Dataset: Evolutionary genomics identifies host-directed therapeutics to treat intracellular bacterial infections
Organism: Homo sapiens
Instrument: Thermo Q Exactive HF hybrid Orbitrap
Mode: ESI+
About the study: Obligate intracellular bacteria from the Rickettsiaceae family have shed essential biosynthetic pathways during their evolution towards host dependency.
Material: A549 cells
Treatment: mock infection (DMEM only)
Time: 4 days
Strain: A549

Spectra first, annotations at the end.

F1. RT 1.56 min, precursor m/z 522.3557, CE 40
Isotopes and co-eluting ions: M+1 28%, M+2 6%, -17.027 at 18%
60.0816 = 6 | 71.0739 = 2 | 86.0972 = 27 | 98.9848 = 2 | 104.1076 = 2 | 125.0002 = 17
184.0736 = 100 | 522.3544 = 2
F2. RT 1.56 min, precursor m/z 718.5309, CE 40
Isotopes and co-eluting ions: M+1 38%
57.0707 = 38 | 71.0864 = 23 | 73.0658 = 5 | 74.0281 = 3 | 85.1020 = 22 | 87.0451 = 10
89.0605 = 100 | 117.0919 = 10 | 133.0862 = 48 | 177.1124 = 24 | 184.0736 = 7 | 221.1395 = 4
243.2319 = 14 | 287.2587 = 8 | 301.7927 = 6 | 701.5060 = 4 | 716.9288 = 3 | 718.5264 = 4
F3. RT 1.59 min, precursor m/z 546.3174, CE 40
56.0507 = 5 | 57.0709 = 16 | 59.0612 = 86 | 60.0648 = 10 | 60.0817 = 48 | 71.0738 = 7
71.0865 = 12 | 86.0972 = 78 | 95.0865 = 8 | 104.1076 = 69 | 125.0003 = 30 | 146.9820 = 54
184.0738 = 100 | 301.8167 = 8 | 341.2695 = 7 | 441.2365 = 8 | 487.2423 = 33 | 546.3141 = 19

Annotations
F1 (522.3557): [M+H]+ of LPC 18:1, C26H52NO7P (rule-based lipid annotation). Double-bond position and branching are not determined.
Annotated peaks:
- 60.0816 C3H10N+
- 86.0972 C5H12N+
- 125.0002 C2H6O4P+
- 184.0736 C5H15NO4P+
- 522.3544 precursor
F2 (718.5309): C35H76NO13+; most likely C35H72O13 as [M+NH4]+. No structure assigned. Likely class: Organooxygen compounds. Estimated probability 0.98.
Possible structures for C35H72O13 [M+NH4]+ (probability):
- CCCCCCCCCCCOCCOCCOCCOCCOCCOCCOCCOCCOCCOCCOCCOCCO: 48%
- something else: 52%
Annotated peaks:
- 57.0707 C4H9+
- 71.0864 C5H11+
- 73.0658 C4H9O+
- 85.1020 C6H13+
- 87.0451 C4H7O2+
- 89.0605 C4H9O2+
- 117.0919 C6H13O2+
- 133.0862 C6H13O3+
- 177.1124 C8H17O4+
F3 (546.3174): The ion is C25H50NNaO8P+. Likely class: Glycerophospholipids. Another ion of the same compound would help confirm this.
Annotated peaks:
- 56.0507 C3H6N+
- 57.0709 C4H9+
- 60.0817 C3H10N+
- 71.0865 C5H11+
- 86.0972 C5H12N+
- 95.0865 C7H11+
- 104.1076 C5H14NO+
- 146.9820 C2H5NaO4P+
- 546.3141 precursor
